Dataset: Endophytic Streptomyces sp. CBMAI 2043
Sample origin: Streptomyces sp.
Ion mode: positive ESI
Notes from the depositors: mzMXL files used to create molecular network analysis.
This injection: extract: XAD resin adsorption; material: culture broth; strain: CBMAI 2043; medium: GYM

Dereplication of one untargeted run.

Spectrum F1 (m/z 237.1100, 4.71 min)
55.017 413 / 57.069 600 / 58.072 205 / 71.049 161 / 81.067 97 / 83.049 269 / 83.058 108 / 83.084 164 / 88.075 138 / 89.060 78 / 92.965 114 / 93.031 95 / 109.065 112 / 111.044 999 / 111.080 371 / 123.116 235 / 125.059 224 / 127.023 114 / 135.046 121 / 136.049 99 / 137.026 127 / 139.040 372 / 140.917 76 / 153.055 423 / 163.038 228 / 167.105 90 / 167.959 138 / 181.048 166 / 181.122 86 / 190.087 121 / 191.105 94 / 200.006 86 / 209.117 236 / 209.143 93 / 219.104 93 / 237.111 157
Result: Composition C13H17O4+; not identified further. Confidence 0.99.
Assigned peaks: 55.017: C3H3O+ (C10H14O3 lost) | 57.069: C4H9+ (C9H8O4 lost) | 71.049: C4H7O+ (C9H10O3 lost) | 83.049: C5H7O+ (C8H10O3 lost) | 89.060: C4H9O2+ (C9H8O2 lost) | 109.065: C7H9O+ (C6H8O3 lost) | 111.044: C6H7O2+ (C7H10O2 lost) | 111.080: C7H11O+ (C6H6O3 lost) | 123.116: C9H15+ (C4H2O4 lost) | 125.059: C7H9O2+ (C6H8O2 lost) | 153.055: C8H9O3+ (C5H8O lost) | 163.038: C9H7O3+ (C4H10O lost) | 181.122: C11H17O2+ (C2O2 lost) | 209.117: C12H17O3+ (CO lost) | 237.111: C13H17O4+ precursor
Chance of each structure for C13H16O4 [M+H]+: 24% Ethyl vanillin isobutyrate, CCOc1cc(C=O)ccc1OC(=O)C(C)C | 5% COc1cc2c(cc1OC)C(=O)CC(C)(C)O2 | 5% COC(=O)C12C(O)C=CC(O)C1C1C=CC2C1 | 66% something else

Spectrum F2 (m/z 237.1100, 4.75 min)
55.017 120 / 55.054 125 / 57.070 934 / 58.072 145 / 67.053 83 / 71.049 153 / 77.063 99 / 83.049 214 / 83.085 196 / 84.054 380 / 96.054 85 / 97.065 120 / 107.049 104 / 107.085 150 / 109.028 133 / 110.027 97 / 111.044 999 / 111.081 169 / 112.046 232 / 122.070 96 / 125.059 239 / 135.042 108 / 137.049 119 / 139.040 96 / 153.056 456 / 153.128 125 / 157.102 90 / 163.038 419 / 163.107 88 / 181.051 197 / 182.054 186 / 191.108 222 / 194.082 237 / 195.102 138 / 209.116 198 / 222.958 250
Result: Composition C13H17O4+; not identified further. Confidence 0.98.
Assigned peaks: 55.017: C3H3O+ (C10H14O3 lost) | 55.054: C4H7+ (C9H10O4 lost) | 57.070: C4H9+ (C9H8O4 lost) | 67.053: C5H7+ (C8H10O4 lost) | 71.049: C4H7O+ (C9H10O3 lost) | 83.049: C5H7O+ (C8H10O3 lost) | 83.085: C6H11+ (C7H6O4 lost) | 97.065: C6H9O+ (C7H8O3 lost) | 107.049: C7H7O+ (C6H10O3 lost) | 107.085: C8H11+ (C5H6O4 lost) | 109.028: C6H5O2+ (C7H12O2 lost) | 111.044: C6H7O2+ (C7H10O2 lost) | 111.081: C7H11O+ (C6H6O3 lost) | 139.040: C7H7O3+ (C6H10O lost) | 153.128: C10H17O+ (C3O3 lost) | 157.102: C12H13+ (CH4O4 lost) | 195.102: C11H15O3+ (C2H2O lost) | 209.116: C12H17O3+ (CO lost)

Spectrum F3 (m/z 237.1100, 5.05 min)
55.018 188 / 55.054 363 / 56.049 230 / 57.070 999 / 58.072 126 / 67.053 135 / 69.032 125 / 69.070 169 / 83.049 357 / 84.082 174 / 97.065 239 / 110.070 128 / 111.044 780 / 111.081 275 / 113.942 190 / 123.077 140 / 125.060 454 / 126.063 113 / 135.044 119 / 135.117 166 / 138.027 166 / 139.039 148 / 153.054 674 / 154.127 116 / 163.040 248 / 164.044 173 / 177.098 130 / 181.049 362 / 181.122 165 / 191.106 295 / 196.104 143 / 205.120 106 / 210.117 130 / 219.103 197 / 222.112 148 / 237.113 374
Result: Formula only (level 4): ion C13H17O4+; adduct uncertain.
Assigned peaks: 55.018: C3H3O+ (C10H14O3 lost) | 55.054: C4H7+ (C9H10O4 lost) | 57.070: C4H9+ (C9H8O4 lost) | 67.053: C5H7+ (C8H10O4 lost) | 69.070: C5H9+ (C8H8O4 lost) | 83.049: C5H7O+ (C8H10O3 lost) | 97.065: C6H9O+ (C7H8O3 lost) | 111.044: C6H7O2+ (C7H10O2 lost) | 111.081: C7H11O+ (C6H6O3 lost) | 125.060: C7H9O2+ (C6H8O2 lost) | 135.044: C8H7O2+ (C5H10O2 lost) | 135.117: C10H15+ (C3H2O4 lost) | 139.039: C7H7O3+ (C6H10O lost) | 153.054: C8H9O3+ (C5H8O lost) | 181.049: C9H9O4+ (C4H8 lost) | 181.122: C11H17O2+ (C2O2 lost) | 237.113: C13H17O4+ precursor

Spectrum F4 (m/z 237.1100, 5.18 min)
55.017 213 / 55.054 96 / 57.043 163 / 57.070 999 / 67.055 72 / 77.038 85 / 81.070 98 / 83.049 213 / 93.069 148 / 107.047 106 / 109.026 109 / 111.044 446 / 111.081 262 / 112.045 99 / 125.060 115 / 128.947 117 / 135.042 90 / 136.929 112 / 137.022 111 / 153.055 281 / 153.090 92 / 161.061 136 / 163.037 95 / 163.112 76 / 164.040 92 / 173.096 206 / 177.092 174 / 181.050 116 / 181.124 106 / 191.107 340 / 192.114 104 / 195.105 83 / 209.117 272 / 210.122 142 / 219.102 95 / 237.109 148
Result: Composition C13H17O4+; not identified further. Confidence 0.99.
Assigned peaks: 55.054: C4H7+ (C9H10O4 lost) | 57.070: C4H9+ (C9H8O4 lost) | 67.055: C5H7+ (C8H10O4 lost) | 77.038: C6H5+ (C7H12O4 lost) | 81.070: C6H9+ (C7H8O4 lost) | 83.049: C5H7O+ (C8H10O3 lost) | 93.069: C7H9+ (C6H8O4 lost) | 111.044: C6H7O2+ (C7H10O2 lost) | 111.081: C7H11O+ (C6H6O3 lost) | 125.060: C7H9O2+ (C6H8O2 lost) | 153.055: C8H9O3+ (C5H8O lost) | 163.112: C11H15O+ (C2H2O3 lost) | 173.096: C12H13O+ (CH2O2 + H2O lost) | 177.092: C11H13O2+ (C2H4O2 lost) | 181.050: C9H9O4+ (C4H8 lost) | 191.107: C12H15O2+ (CH2O2 lost) | 192.114: C12H16O2+• | 209.117: C12H17O3+ (CO lost) | 219.102: C13H15O3+ (H2O lost)

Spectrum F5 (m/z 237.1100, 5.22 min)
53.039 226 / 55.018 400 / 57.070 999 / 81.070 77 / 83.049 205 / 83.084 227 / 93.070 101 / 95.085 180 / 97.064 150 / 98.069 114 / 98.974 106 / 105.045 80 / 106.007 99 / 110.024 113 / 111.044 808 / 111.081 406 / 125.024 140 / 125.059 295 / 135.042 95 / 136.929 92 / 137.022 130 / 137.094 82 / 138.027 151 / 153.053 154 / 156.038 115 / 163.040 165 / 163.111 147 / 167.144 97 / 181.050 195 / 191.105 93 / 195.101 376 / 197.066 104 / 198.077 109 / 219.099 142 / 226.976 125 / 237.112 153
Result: Composition C13H17O4+; not identified further. Confidence 0.98.
Assigned peaks: 53.039: C4H5+ (C9H12O4 lost) | 55.018: C3H3O+ (C10H14O3 lost) | 57.070: C4H9+ (C9H8O4 lost) | 81.070: C6H9+ (C7H8O4 lost) | 83.049: C5H7O+ (C8H10O3 lost) | 93.070: C7H9+ (C6H8O4 lost) | 95.085: C7H11+ (C6H6O4 lost) | 111.044: C6H7O2+ (C7H10O2 lost) | 111.081: C7H11O+ (C6H6O3 lost) | 125.024: C6H5O3+ (C7H12O lost) | 125.059: C7H9O2+ (C6H8O2 lost) | 163.040: C9H7O3+ (C4H10O lost) | 163.111: C11H15O+ (C2H2O3 lost) | 181.050: C9H9O4+ (C4H8 lost) | 195.101: C11H15O3+ (C2H2O lost) | 237.112: C13H17O4+ precursor
Chance of each structure for C13H16O4 [M+H]+: 10% COc1cc2c(cc1OC)C(=O)CC(C)(C)O2 | 90% something else

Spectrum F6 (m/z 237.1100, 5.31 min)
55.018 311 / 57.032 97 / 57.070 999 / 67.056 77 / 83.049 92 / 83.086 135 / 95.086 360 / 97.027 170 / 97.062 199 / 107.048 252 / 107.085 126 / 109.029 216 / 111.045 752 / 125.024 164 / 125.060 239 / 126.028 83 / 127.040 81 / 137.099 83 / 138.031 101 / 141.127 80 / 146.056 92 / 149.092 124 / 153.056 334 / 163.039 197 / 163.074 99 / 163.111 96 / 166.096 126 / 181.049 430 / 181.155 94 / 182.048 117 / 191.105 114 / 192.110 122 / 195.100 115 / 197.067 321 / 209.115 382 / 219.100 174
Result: Composition C13H17O4+; not identified further. Confidence 0.99.
Assigned peaks: 55.018: C3H3O+ (C10H14O3 lost) | 57.070: C4H9+ (C9H8O4 lost) | 83.049: C5H7O+ (C8H10O3 lost) | 83.086: C6H11+ (C7H6O4 lost) | 95.086: C7H11+ (C6H6O4 lost) | 97.027: C5H5O2+ (C8H12O2 lost) | 107.085: C8H11+ (C5H6O4 lost) | 109.029: C6H5O2+ (C7H12O2 lost) | 111.045: C6H7O2+ (C7H10O2 lost) | 125.024: C6H5O3+ (C7H12O lost) | 125.060: C7H9O2+ (C6H8O2 lost) | 138.031: C7H6O3+• | 163.039: C9H7O3+ (C4H10O lost) | 163.111: C11H15O+ (C2H2O3 lost) | 181.049: C9H9O4+ (C4H8 lost)

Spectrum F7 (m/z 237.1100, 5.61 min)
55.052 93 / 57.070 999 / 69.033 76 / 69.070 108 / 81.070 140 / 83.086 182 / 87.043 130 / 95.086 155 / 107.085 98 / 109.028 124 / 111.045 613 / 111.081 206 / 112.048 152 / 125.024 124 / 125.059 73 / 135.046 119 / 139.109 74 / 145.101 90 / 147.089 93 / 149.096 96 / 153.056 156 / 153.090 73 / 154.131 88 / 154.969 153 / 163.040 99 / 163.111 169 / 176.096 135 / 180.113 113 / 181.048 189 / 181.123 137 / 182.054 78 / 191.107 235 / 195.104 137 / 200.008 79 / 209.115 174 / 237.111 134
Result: Composition C13H17O4+; not identified further. Confidence 0.98.
Assigned peaks: 57.070: C4H9+ (C9H8O4 lost) | 69.033: C4H5O+ (C9H12O3 lost) | 69.070: C5H9+ (C8H8O4 lost) | 81.070: C6H9+ (C7H8O4 lost) | 83.086: C6H11+ (C7H6O4 lost) | 95.086: C7H11+ (C6H6O4 lost) | 107.085: C8H11+ (C5H6O4 lost) | 109.028: C6H5O2+ (C7H12O2 lost) | 111.081: C7H11O+ (C6H6O3 lost) | 125.024: C6H5O3+ (C7H12O lost) | 125.059: C7H9O2+ (C6H8O2 lost) | 145.101: C11H13+ (C2H4O4 lost) | 149.096: C10H13O+ (C3H4O3 lost) | 153.056: C8H9O3+ (C5H8O lost) | 163.111: C11H15O+ (C2H2O3 lost) | 181.123: C11H17O2+ (C2O2 lost) | 191.107: C12H15O2+ (CH2O2 lost) | 237.111: C13H17O4+ precursor

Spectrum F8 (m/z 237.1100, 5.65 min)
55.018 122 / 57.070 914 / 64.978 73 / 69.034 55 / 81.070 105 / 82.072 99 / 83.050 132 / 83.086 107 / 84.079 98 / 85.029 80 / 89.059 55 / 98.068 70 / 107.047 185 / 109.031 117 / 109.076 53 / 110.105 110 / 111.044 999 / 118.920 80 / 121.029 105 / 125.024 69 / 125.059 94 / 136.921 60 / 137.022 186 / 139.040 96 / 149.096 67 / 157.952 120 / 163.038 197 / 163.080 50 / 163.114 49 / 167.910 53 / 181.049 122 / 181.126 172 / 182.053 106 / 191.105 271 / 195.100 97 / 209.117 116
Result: Composition C13H17O4+; not identified further. Confidence 0.98.
Assigned peaks: 55.018: C3H3O+ (C10H14O3 lost) | 57.070: C4H9+ (C9H8O4 lost) | 69.034: C4H5O+ (C9H12O3 lost) | 81.070: C6H9+ (C7H8O4 lost) | 83.050: C5H7O+ (C8H10O3 lost) | 83.086: C6H11+ (C7H6O4 lost) | 85.029: C4H5O2+ (C9H12O2 lost) | 89.059: C4H9O2+ (C9H8O2 lost) | 111.044: C6H7O2+ (C7H10O2 lost) | 121.029: C7H5O2+ (C6H12O2 lost) | 125.024: C6H5O3+ (C7H12O lost) | 125.059: C7H9O2+ (C6H8O2 lost) | 149.096: C10H13O+ (C3H4O3 lost) | 163.038: C9H7O3+ (C4H10O lost) | 181.049: C9H9O4+ (C4H8 lost) | 209.117: C12H17O3+ (CO lost)
Chance of each structure for C13H16O4 [M+H]+: 8% butyl 4-acetyloxybenzoate, CCCCOC(=O)c1ccc(OC(C)=O)cc1 | 7% Ethyl vanillin isobutyrate, CCOc1cc(C=O)ccc1OC(=O)C(C)C | 85% something else

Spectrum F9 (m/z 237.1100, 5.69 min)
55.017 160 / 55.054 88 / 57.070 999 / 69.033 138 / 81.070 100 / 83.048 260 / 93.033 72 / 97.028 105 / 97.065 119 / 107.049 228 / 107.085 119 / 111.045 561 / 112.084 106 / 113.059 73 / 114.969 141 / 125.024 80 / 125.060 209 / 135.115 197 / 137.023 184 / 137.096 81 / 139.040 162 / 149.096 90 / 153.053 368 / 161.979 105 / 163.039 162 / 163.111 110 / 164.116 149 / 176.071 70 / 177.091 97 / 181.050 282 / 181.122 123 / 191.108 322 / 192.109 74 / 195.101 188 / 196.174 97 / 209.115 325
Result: Composition C13H17O4+; not identified further. Confidence 0.99.
Assigned peaks: 55.017: C3H3O+ (C10H14O3 lost) | 55.054: C4H7+ (C9H10O4 lost) | 57.070: C4H9+ (C9H8O4 lost) | 69.033: C4H5O+ (C9H12O3 lost) | 81.070: C6H9+ (C7H8O4 lost) | 83.048: C5H7O+ (C8H10O3 lost) | 93.033: C6H5O+ (C7H12O3 lost) | 97.028: C5H5O2+ (C8H12O2 lost) | 97.065: C6H9O+ (C7H8O3 lost) | 107.049: C7H7O+ (C6H10O3 lost) | 107.085: C8H11+ (C5H6O4 lost) | 111.045: C6H7O2+ (C7H10O2 lost) | 113.059: C6H9O2+ (C7H8O2 lost) | 125.024: C6H5O3+ (C7H12O lost) | 125.060: C7H9O2+ (C6H8O2 lost) | 137.023: C7H5O3+ (C6H12O lost) | 137.096: C9H13O+ (C4H4O3 lost) | 139.040: C7H7O3+ (C6H10O lost) | 149.096: C10H13O+ (C3H4O3 lost) | 163.039: C9H7O3+ (C4H10O lost) | 163.111: C11H15O+ (C2H2O3 lost) | 177.091: C11H13O2+ (C2H4O2 lost) | 181.050: C9H9O4+ (C4H8 lost) | 181.122: C11H17O2+ (C2O2 lost) | 191.108: C12H15O2+ (CH2O2 lost) | 195.101: C11H15O3+ (C2H2O lost)

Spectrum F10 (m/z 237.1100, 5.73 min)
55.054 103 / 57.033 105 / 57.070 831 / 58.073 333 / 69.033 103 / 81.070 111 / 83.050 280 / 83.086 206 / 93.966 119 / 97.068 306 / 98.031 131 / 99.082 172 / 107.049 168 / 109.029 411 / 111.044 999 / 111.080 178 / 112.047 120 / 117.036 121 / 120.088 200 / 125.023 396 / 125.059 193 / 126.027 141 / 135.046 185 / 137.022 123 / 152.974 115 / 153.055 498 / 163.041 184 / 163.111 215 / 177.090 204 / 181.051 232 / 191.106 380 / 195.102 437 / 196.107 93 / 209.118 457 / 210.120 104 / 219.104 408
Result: Composition C13H17O4+; not identified further. Confidence 0.99.
Assigned peaks: 55.054: C4H7+ (C9H10O4 lost) | 57.033: C3H5O+ (C10H12O3 lost) | 57.070: C4H9+ (C9H8O4 lost) | 81.070: C6H9+ (C7H8O4 lost) | 83.050: C5H7O+ (C8H10O3 lost) | 83.086: C6H11+ (C7H6O4 lost) | 107.049: C7H7O+ (C6H10O3 lost) | 109.029: C6H5O2+ (C7H12O2 lost) | 111.044: C6H7O2+ (C7H10O2 lost) | 111.080: C7H11O+ (C6H6O3 lost) | 125.023: C6H5O3+ (C7H12O lost) | 125.059: C7H9O2+ (C6H8O2 lost) | 153.055: C8H9O3+ (C5H8O lost) | 191.106: C12H15O2+ (CH2O2 lost) | 195.102: C11H15O3+ (C2H2O lost) | 209.118: C12H17O3+ (CO lost)

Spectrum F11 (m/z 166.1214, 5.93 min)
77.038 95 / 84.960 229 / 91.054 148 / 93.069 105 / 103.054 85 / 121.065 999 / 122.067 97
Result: Composition C10H16NO+; not identified further. Confidence 1.00.
Assigned peaks: 77.038: C6H5+ (C4H11NO lost) | 91.054: C7H7+ (C3H9NO lost) | 93.069: C7H9+ (C3H7NO lost) | 103.054: C8H7+ (C2H9NO lost) | 121.065: C8H9O+ (C2H7N lost)

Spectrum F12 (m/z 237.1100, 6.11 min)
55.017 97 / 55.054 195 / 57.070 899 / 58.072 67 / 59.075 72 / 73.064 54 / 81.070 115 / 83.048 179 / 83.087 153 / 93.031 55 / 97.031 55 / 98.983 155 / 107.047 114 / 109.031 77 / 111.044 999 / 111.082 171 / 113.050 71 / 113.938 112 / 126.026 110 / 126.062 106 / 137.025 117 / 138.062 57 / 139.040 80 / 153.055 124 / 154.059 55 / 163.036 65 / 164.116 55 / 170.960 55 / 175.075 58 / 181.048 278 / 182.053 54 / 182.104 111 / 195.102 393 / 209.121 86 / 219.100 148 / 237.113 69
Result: Composition C13H17O4+; not identified further. Confidence 0.99.
Assigned peaks: 55.054: C4H7+ (C9H10O4 lost) | 57.070: C4H9+ (C9H8O4 lost) | 73.064: C4H9O+ (C9H8O3 lost) | 81.070: C6H9+ (C7H8O4 lost) | 83.048: C5H7O+ (C8H10O3 lost) | 111.044: C6H7O2+ (C7H10O2 lost) | 153.055: C8H9O3+ (C5H8O lost) | 175.075: C11H11O2+ (C2H6O2 lost) | 195.102: C11H15O3+ (C2H2O lost) | 237.113: C13H17O4+ precursor
Chance of each structure for C13H16O4 [M+H]+: 20% Ethyl vanillin isobutyrate, CCOc1cc(C=O)ccc1OC(=O)C(C)C | 15% butyl 4-acetyloxybenzoate, CCCCOC(=O)c1ccc(OC(C)=O)cc1 | 9% COc1cc2c(cc1OC)C(=O)CC(C)(C)O2 | 56% something else
